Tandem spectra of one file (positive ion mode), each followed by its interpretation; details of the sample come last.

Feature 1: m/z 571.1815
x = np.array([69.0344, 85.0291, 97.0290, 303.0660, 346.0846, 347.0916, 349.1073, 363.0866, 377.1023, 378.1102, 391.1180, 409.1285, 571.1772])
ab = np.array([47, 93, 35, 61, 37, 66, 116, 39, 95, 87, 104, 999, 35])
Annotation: Ion C29H31O12+, likely [M+H]+ of C29H30O12; structure open. Likely class: Isoflavonoids. Confidence 0.98. Collision energy 27.5.
Fragment ions: 571.1772: C29H31O12+ (precursor); 409.1285: C23H21O7+ (C6H10O5 lost); 391.1180: C23H19O6+ (C6H12O6 lost); 377.1023: C22H17O6+ (C7H14O6 lost); 349.1073: C21H17O5+; 347.0916: C21H15O5+; 303.0660: C19H11O4+; 85.0291: C4H5O2+; 69.0344: C4H5O+

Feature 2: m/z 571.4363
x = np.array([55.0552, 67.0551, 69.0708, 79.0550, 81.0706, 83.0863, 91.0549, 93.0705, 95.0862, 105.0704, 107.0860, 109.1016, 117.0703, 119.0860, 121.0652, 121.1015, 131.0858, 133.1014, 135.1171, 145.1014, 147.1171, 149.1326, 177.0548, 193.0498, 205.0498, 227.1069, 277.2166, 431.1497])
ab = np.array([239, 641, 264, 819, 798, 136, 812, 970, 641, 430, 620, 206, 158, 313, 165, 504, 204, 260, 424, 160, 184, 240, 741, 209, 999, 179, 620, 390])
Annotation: Ion formula C36H59O5+; adduct and structure open. Confidence 0.95. Collision energy 27.5.
Fragment ions: 277.2166: C18H29O2+; 227.1069: C15H15O2+; 205.0498: C11H9O4+; 193.0498: C10H9O4+; 177.0548: C10H9O3+; 149.1326: C11H17+; 147.1171: C11H15+; 145.1014: C11H13+; 135.1171: C10H15+; 133.1014: C10H13+; 131.0858: C10H11+; 121.1015: C9H13+; 121.0652: C8H9O+; 119.0860: C9H11+; 117.0703: C9H9+; 109.1016: C8H13+; 107.0860: C8H11+; 105.0704: C8H9+; 95.0862: C7H11+; 93.0705: C7H9+; 91.0549: C7H7+; 83.0863: C6H11+; 81.0706: C6H9+; 79.0550: C6H7+; 69.0708: C5H9+; 67.0551: C5H7+; 55.0552: C4H7+

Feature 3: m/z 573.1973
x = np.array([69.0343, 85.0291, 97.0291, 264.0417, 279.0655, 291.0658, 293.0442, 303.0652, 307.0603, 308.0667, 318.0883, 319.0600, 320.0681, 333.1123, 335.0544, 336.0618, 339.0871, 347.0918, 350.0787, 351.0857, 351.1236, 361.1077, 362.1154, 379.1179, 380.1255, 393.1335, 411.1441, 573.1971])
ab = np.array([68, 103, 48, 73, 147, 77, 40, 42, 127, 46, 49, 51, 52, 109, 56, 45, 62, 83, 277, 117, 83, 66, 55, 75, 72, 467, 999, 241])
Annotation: Ion formula C29H33O12+; adduct and structure open. Confidence 0.97. Collision energy 27.5.
Ranked candidates for C29H32O12 [M+H]+: COc1cc2c(cc1OC)-c1c(oc3c4c(ccc3c1=O)OC(C(C)(C)OC1OC(CO)C(O)C(O)C1O)C4)CO2 (0.17); COc1cc2c(cc1OC)-c1c(oc3c4c(ccc3c1=O)OC(C(C)(C)OC1OC(CO)C(O)C(O)C1O)C4)OC2 (0.04); other (0.79)
Fragment ions: 573.1971: C29H33O12+ (precursor); 411.1441: C23H23O7+ (C6H10O5 lost); 393.1335: C23H21O6+ (C6H12O6 lost); 379.1179: C22H19O6+ (C7H14O6 lost); 361.1077: C22H17O5+; 351.1236: C21H19O5+; 350.0787: C20H14O6+•; 347.0918: C21H15O5+; 339.0871: C19H15O6+; 333.1123: C21H17O4+; 319.0600: C19H11O5+; 307.0603: C18H11O5+; 303.0652: C19H11O4+; 293.0442: C17H9O5+; 291.0658: C18H11O4+; 279.0655: C17H11O4+; 97.0291: C5H5O2+; 85.0291: C4H5O2+; 69.0343: C4H5O+

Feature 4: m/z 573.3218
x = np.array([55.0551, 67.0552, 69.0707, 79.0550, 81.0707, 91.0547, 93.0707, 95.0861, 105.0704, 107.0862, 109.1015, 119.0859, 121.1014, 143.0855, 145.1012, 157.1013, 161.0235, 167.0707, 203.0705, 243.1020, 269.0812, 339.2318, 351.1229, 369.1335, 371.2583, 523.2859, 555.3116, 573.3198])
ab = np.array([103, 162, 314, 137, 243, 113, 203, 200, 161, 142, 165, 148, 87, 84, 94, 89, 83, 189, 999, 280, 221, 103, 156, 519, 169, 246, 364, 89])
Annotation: Precursor ion composition C36H45O6+; no structure assigned. Collision energy 27.5.
Fragment ions: 573.3198: C36H45O6+ (precursor); 555.3116: C36H43O5+ (H2O lost); 523.2859: C35H39O4+ (CH6O2 lost); 371.2583: C24H35O3+; 369.1335: C21H21O6+; 351.1229: C21H19O5+; 339.2318: C23H31O2+; 269.0812: C16H13O4+; 243.1020: C15H15O3+; 203.0705: C12H11O3+; 167.0707: C9H11O3+; 161.0235: C9H5O3+; 157.1013: C12H13+; 145.1012: C11H13+; 143.0855: C11H11+; 121.1014: C9H13+; 119.0859: C9H11+; 109.1015: C8H13+; 107.0862: C8H11+; 105.0704: C8H9+; 95.0861: C7H11+; 93.0707: C7H9+; 91.0547: C7H7+; 81.0707: C6H9+; 79.0550: C6H7+; 69.0707: C5H9+; 67.0552: C5H7+; 55.0551: C4H7+

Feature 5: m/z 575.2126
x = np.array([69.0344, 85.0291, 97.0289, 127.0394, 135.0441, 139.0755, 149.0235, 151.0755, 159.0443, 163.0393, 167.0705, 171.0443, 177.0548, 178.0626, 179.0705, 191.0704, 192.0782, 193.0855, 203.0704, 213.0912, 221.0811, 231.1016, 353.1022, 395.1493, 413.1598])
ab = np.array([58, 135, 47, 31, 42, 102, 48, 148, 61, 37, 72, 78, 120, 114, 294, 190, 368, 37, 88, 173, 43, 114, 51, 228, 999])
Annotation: Ion C29H35O12+, likely [M+H]+ of C29H34O12; structure open. Confidence 0.96. Collision energy 27.5.
Fragment ions: 413.1598: C23H25O7+ (C6H10O5 lost); 395.1493: C23H23O6+ (C6H12O6 lost); 353.1022: C20H17O6+; 231.1016: C14H15O3+; 221.0811: C12H13O4+; 213.0912: C14H13O2+; 203.0704: C12H11O3+; 192.0782: C11H12O3+•; 191.0704: C11H11O3+; 179.0705: C10H11O3+; 178.0626: C10H10O3+•; 177.0548: C10H9O3+; 171.0443: C11H7O2+; 167.0705: C9H11O3+; 159.0443: C10H7O2+; 151.0755: C9H11O2+; 149.0235: C8H5O3+; 139.0755: C8H11O2+; 135.0441: C8H7O2+; 97.0289: C5H5O2+; 85.0291: C4H5O2+; 69.0344: C4H5O+

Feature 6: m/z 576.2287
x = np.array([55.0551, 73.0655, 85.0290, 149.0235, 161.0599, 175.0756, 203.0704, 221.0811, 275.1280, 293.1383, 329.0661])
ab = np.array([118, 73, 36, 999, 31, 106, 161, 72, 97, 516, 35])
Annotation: Ion C25H38NO14+, likely [M+NH4]+ of C25H34O14; structure open. Confidence 0.96. Collision energy 27.5.
Fragment ions: 293.1383: C16H21O5+; 275.1280: C16H19O4+; 221.0811: C12H13O4+; 203.0704: C12H11O3+; 175.0756: C11H11O2+; 149.0235: C8H5O3+; 73.0655: C4H9O+; 55.0551: C4H7+

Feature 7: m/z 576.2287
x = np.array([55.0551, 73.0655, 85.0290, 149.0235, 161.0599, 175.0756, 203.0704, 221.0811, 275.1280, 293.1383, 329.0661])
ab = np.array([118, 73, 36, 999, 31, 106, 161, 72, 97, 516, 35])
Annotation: Ion C25H38NO14+, likely [M+NH4]+ of C25H34O14; structure open. Confidence 0.96. Collision energy 27.5.
Fragment ions: 293.1383: C16H21O5+; 275.1280: C16H19O4+; 221.0811: C12H13O4+; 203.0704: C12H11O3+; 175.0756: C11H11O2+; 149.0235: C8H5O3+; 73.0655: C4H9O+; 55.0551: C4H7+

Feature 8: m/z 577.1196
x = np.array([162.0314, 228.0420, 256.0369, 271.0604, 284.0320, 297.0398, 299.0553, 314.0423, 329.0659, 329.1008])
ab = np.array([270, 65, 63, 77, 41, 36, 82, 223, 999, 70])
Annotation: Ion C26H25O15+, likely [M+H]+ of C26H24O15; structure open. Likely class: Isoflavonoids. Confidence 0.96. Collision energy 27.5.
Fragment ions: 329.0659: C17H13O7+; 314.0423: C16H10O7+•; 299.0553: C16H11O6+; 271.0604: C15H11O5+; 162.0314: C9H6O3+•

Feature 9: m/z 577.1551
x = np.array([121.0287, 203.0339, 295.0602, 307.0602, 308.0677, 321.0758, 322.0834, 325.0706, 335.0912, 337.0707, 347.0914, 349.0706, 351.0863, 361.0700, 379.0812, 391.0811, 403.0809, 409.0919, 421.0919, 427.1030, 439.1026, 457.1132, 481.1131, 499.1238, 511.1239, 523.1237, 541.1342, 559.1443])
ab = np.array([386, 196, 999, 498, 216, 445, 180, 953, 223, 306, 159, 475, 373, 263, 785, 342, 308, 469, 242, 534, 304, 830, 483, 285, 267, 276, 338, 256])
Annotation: Level 3: related to the [M+H]+ ion of Vicenin 2, O=c1cc(-c2ccc(O)cc2)oc2c(C3OC(CO)C(O)C(O)C3O)c(O)c(C3OC(CO)C(O)C(O)C3O)c(O)c12, with -H2O (-18.0106 Da). That gives C27H29O14+. Most simply water lost: an anhydro form, or an in-source dehydration ion of the same compound, position undetermined. The scaffold is a hypothesis. Collision energy 27.5.
Fragment ions: 559.1443: C27H27O13+ (H2O lost); 541.1342: C27H25O12+ (2 H2O lost); 523.1237: C27H23O11+ (3 H2O lost); 511.1239: C26H23O11+ (CH6O3 lost); 499.1238: C25H23O11+ (C2H6O3 lost); 481.1131: C25H21O10+ (C2H8O4 lost); 457.1132: C23H21O10+ (C4H8O4 lost); 439.1026: C23H19O9+ (C4H10O5 lost); 427.1030: C22H19O9+ (C5H10O5 lost); 409.0919: C22H17O8+ (C5H12O6 lost); 379.0812: C21H15O7+ (C6H14O7 lost); 351.0863: C20H15O6+; 349.0706: C20H13O6+; 347.0914: C21H15O5+; 337.0707: C19H13O6+; 335.0912: C20H15O5+; 325.0706: C18H13O6+; 322.0834: C19H14O5+•; 321.0758: C19H13O5+; 308.0677: C18H12O5+•; 307.0602: C18H11O5+; 295.0602: C17H11O5+; 203.0339: C11H7O4+; 121.0287: C7H5O2+

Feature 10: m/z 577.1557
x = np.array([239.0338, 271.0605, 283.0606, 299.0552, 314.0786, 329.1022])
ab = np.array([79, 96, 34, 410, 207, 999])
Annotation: Ion C27H29O14+, likely [M+H]+ of C27H28O14; structure open. Confidence 0.94. Collision energy 27.5.
Fragment ions: 329.1022: C18H17O6+; 314.0786: C17H14O6+•; 299.0552: C16H11O6+; 271.0605: C15H11O5+

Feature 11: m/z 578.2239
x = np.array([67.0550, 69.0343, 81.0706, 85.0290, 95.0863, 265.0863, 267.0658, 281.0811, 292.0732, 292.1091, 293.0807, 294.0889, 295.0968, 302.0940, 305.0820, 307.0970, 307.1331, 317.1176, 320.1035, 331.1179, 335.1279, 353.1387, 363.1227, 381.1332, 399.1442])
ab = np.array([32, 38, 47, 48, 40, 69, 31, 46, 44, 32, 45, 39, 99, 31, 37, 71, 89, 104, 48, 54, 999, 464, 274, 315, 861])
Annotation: Ion C28H36NO12+, likely [M+NH4]+ of C28H32O12; structure open. Confidence 0.98. Collision energy 27.5.
Fragment ions: 399.1442: C22H23O7+ (C6H13NO5 lost); 381.1332: C22H21O6+ (C6H15NO6 lost); 353.1387: C21H21O5+; 335.1279: C21H19O4+; 331.1179: C18H19O6+; 317.1176: C21H17O3+; 307.1331: C20H19O3+; 307.0970: C19H15O4+; 295.0968: C18H15O4+; 293.0807: C18H13O4+; 281.0811: C17H13O4+; 265.0863: C17H13O3+; 95.0863: C7H11+; 85.0290: C4H5O2+; 81.0706: C6H9+

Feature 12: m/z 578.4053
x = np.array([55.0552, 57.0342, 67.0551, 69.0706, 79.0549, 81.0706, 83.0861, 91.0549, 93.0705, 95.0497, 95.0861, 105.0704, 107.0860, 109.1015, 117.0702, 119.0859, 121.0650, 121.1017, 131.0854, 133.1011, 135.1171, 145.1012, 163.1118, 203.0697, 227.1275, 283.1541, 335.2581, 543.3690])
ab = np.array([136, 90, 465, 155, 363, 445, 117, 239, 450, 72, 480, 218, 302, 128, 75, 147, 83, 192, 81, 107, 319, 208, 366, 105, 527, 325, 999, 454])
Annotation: Ion C33H56NO7+, likely [M+NH4]+ of C33H52O7; structure open. Confidence 0.98. Collision energy 27.5.
Fragment ions: 543.3690: C33H51O6+ (H2O + NH3 lost); 335.2581: C21H35O3+; 283.1541: C15H23O5+; 227.1275: C12H19O4+; 203.0697: C12H11O3+; 163.1118: C11H15O+; 145.1012: C11H13+; 135.1171: C10H15+; 133.1011: C10H13+; 131.0854: C10H11+; 121.1017: C9H13+; 121.0650: C8H9O+; 119.0859: C9H11+; 117.0702: C9H9+; 109.1015: C8H13+; 107.0860: C8H11+; 105.0704: C8H9+; 95.0861: C7H11+; 95.0497: C6H7O+; 93.0705: C7H9+; 91.0549: C7H7+; 83.0861: C6H11+; 81.0706: C6H9+; 79.0549: C6H7+; 69.0706: C5H9+; 67.0551: C5H7+; 57.0342: C3H5O+; 55.0552: C4H7+

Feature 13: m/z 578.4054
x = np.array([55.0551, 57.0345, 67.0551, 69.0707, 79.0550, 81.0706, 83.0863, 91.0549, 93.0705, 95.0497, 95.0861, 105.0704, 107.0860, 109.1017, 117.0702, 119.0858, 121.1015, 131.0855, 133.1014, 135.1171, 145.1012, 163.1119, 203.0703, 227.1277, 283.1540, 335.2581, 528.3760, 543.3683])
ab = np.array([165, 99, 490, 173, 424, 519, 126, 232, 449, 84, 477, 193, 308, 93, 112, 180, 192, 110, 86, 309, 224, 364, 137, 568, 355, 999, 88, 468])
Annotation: Ion C33H56NO7+, likely [M+NH4]+ of C33H52O7; structure open. Confidence 0.98. Collision energy 27.5.
Fragment ions: 543.3683: C33H51O6+ (H2O + NH3 lost); 335.2581: C21H35O3+; 283.1540: C15H23O5+; 227.1277: C12H19O4+; 203.0703: C12H11O3+; 163.1119: C11H15O+; 145.1012: C11H13+; 135.1171: C10H15+; 133.1014: C10H13+; 131.0855: C10H11+; 121.1015: C9H13+; 119.0858: C9H11+; 117.0702: C9H9+; 109.1017: C8H13+; 107.0860: C8H11+; 105.0704: C8H9+; 95.0861: C7H11+; 95.0497: C6H7O+; 93.0705: C7H9+; 91.0549: C7H7+; 83.0863: C6H11+; 81.0706: C6H9+; 79.0550: C6H7+; 69.0707: C5H9+; 67.0551: C5H7+; 57.0345: C3H5O+; 55.0551: C4H7+

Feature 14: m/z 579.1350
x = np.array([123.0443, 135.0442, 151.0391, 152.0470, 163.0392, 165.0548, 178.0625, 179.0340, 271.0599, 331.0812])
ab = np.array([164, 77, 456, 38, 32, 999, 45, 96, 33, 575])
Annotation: Ion C26H27O15+, likely [M+H]+ of C26H26O15; structure open. Confidence 0.94. Collision energy 27.5.
Ranked candidates for C26H26O15 [M+H]+: Cicerin 7-(6-malonylglucoside), COc1cc2c(cc1C1COc3cc(OC4OC(COC(=O)CC(=O)O)C(O)C(O)C4O)cc(O)c3C1=O)OCO2 (0.44); other (0.56)
Fragment ions: 331.0812: C17H15O7+; 179.0340: C9H7O4+; 165.0548: C9H9O3+; 151.0391: C8H7O3+; 135.0442: C8H7O2+; 123.0443: C7H7O2+

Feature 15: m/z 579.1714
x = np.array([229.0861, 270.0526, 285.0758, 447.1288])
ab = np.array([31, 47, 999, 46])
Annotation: Ion C27H31O14+, likely [M+H]+ of C27H30O14; structure open. Likely class: Isoflavonoids. Confidence 0.99. Collision energy 27.5.
Ranked candidates for C27H30O14 [M+H]+: Lanceolarin, COc1ccc(-c2coc3cc(OC4OC(COC5OCC(O)(CO)C5O)C(O)C(O)C4O)cc(O)c3c2=O)cc1 (0.07); COc1ccc(-c2coc3cc(OC4OC(CO)C(O)C(O)C4OC4OCC(O)(CO)C4O)cc(O)c3c2=O)cc1 (0.03); other (0.90)
Fragment ions: 447.1288: C22H23O10+ (C5H8O4 lost); 285.0758: C16H13O5+

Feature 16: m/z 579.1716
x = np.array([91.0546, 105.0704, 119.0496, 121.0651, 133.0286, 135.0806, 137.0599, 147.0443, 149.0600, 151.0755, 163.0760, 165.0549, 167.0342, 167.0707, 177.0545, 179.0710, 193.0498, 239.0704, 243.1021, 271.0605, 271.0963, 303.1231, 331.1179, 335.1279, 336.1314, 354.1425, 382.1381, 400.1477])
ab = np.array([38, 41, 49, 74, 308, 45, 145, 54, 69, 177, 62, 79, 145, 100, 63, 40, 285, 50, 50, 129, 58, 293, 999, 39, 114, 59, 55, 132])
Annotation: Ion C27H31O14+, likely [M+H]+ of C27H30O14; structure open. Confidence 0.93. Collision energy 27.5.
Fragment ions: 331.1179: C18H19O6+; 303.1231: C17H19O5+; 271.0963: C16H15O4+; 271.0605: C15H11O5+; 243.1021: C15H15O3+; 239.0704: C15H11O3+; 193.0498: C10H9O4+; 179.0710: C10H11O3+; 177.0545: C10H9O3+; 167.0707: C9H11O3+; 167.0342: C8H7O4+; 165.0549: C9H9O3+; 163.0760: C10H11O2+; 151.0755: C9H11O2+; 149.0600: C9H9O2+; 147.0443: C9H7O2+; 137.0599: C8H9O2+; 135.0806: C9H11O+; 133.0286: C8H5O2+; 121.0651: C8H9O+; 119.0496: C8H7O+; 105.0704: C8H9+

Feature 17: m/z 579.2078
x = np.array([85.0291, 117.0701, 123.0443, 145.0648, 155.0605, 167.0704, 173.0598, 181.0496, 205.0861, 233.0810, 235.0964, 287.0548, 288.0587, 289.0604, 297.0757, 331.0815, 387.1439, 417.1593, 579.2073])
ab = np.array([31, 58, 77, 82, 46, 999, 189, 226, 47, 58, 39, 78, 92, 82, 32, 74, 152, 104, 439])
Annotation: Ion formula C28H35O13+; adduct and structure open. Likely class: Lignan glycosides. Confidence 1.00. Collision energy 27.5.
Ranked candidates for C28H36O14 [M+H-H2O]+: COc1cc(C2OCC3(OC4OC(CO)C(O)C(O)C4O)C(c4cc(OC)c(O)c(OC)c4)OCC23)cc(OC)c1O (0.15); other (0.85)
Fragment ions: 579.2073: C28H35O13+ (precursor); 387.1439: C21H23O7+ (C7H12O6 lost); 331.0815: C17H15O7+; 287.0548: C15H11O6+; 233.0810: C13H13O4+; 205.0861: C12H13O3+; 181.0496: C9H9O4+; 173.0598: C11H9O2+; 167.0704: C9H11O3+; 145.0648: C10H9O+; 123.0443: C7H7O2+; 117.0701: C9H9+

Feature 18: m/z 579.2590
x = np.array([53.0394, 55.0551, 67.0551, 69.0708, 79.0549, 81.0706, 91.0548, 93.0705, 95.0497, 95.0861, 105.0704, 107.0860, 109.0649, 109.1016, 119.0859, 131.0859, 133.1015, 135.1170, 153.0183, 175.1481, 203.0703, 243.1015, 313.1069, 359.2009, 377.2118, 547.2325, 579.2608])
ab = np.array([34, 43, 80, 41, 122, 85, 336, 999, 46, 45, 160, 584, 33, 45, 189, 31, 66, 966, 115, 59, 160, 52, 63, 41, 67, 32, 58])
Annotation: The ion is best explained as C33H39O9+. Collision energy 27.5.
Fragment ions: 579.2608: C33H39O9+ (precursor); 377.2118: C25H29O3+; 359.2009: C25H27O2+; 313.1069: C18H17O5+; 243.1015: C15H15O3+; 203.0703: C12H11O3+; 175.1481: C13H19+; 153.0183: C7H5O4+; 135.1170: C10H15+; 133.1015: C10H13+; 119.0859: C9H11+; 109.1016: C8H13+; 107.0860: C8H11+; 105.0704: C8H9+; 95.0861: C7H11+; 95.0497: C6H7O+; 93.0705: C7H9+; 91.0548: C7H7+; 81.0706: C6H9+; 79.0549: C6H7+; 69.0708: C5H9+; 67.0551: C5H7+; 55.0551: C4H7+

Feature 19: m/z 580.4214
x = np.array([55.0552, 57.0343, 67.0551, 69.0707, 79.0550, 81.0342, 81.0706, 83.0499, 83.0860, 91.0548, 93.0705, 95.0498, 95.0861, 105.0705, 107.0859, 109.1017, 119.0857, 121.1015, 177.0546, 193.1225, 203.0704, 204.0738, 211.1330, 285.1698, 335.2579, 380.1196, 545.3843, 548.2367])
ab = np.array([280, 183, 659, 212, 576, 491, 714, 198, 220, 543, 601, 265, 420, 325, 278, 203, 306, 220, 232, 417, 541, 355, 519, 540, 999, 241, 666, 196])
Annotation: Ion C33H58NO7+, likely [M+NH4]+ of C33H54O7; structure open. Confidence 0.98. Collision energy 27.5.
Fragment ions: 545.3843: C33H53O6+ (H2O + NH3 lost); 335.2579: C21H35O3+; 285.1698: C15H25O5+; 211.1330: C12H19O3+; 203.0704: C12H11O3+; 193.1225: C12H17O2+; 177.0546: C10H9O3+; 121.1015: C9H13+; 119.0857: C9H11+; 109.1017: C8H13+; 107.0859: C8H11+; 105.0705: C8H9+; 95.0861: C7H11+; 95.0498: C6H7O+; 93.0705: C7H9+; 91.0548: C7H7+; 83.0860: C6H11+; 83.0499: C5H7O+; 81.0706: C6H9+; 81.0342: C5H5O+; 79.0550: C6H7+; 69.0707: C5H9+; 67.0551: C5H7+; 57.0343: C3H5O+; 55.0552: C4H7+

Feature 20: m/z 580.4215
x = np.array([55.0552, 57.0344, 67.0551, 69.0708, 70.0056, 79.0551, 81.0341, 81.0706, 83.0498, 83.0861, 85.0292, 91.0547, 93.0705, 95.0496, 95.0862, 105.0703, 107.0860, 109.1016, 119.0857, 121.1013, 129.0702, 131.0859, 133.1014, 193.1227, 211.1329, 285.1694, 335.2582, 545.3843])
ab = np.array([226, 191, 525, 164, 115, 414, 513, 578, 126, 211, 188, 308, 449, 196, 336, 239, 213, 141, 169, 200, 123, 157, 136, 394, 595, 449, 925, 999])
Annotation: Ion C33H58NO7+, likely [M+NH4]+ of C33H54O7; structure open. Confidence 0.99. Collision energy 27.5.
Fragment ions: 545.3843: C33H53O6+ (H2O + NH3 lost); 335.2582: C21H35O3+; 285.1694: C15H25O5+; 211.1329: C12H19O3+; 193.1227: C12H17O2+; 133.1014: C10H13+; 131.0859: C10H11+; 129.0702: C10H9+; 121.1013: C9H13+; 119.0857: C9H11+; 109.1016: C8H13+; 107.0860: C8H11+; 105.0703: C8H9+; 95.0862: C7H11+; 95.0496: C6H7O+; 93.0705: C7H9+; 91.0547: C7H7+; 85.0292: C4H5O2+; 83.0861: C6H11+; 83.0498: C5H7O+; 81.0706: C6H9+; 81.0341: C5H5O+; 79.0551: C6H7+; 69.0708: C5H9+; 67.0551: C5H7+; 57.0344: C3H5O+; 55.0552: C4H7+

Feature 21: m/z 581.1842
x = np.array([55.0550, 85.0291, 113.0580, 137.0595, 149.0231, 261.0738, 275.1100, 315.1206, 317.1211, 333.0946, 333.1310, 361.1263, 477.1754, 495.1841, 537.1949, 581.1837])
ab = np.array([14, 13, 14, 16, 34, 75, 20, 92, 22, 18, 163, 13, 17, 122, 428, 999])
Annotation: Ion C25H34NaO14+, likely [M+Na]+ of C25H34O14; structure open. Confidence 0.97. Collision energy 27.5.
Fragment ions: 581.1837: C25H34NaO14+ (precursor); 537.1949: C24H34NaO12+ (CO2 lost); 495.1841: C22H32NaO11+ (C3H2O3 lost); 333.1310: C16H22NaO6+; 333.0946: C15H18NaO7+; 317.1211: C12H22NaO8+; 315.1206: C16H20NaO5+; 275.1100: C10H20NaO7+; 261.0738: C12H14NaO5+; 149.0231: C8H5O3+

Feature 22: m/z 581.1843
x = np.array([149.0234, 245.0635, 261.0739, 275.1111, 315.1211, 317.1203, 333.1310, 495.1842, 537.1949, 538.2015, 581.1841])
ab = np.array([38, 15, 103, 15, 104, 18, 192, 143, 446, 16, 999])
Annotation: Ion C25H34NaO14+, likely [M+Na]+ of C25H34O14; structure open. Confidence 0.97. Collision energy 27.5.
Fragment ions: 581.1841: C25H34NaO14+ (precursor); 537.1949: C24H34NaO12+ (CO2 lost); 495.1842: C22H32NaO11+ (C3H2O3 lost); 333.1310: C16H22NaO6+; 317.1203: C12H22NaO8+; 315.1211: C16H20NaO5+; 261.0739: C12H14NaO5+; 149.0234: C8H5O3+

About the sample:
Organism listed for the study: Amorpha fruticosa
Mass spectrometer: Q Exactive
Title: Reference metabolome of Amorpha fruticosa, several tissues, redundant spectra removed
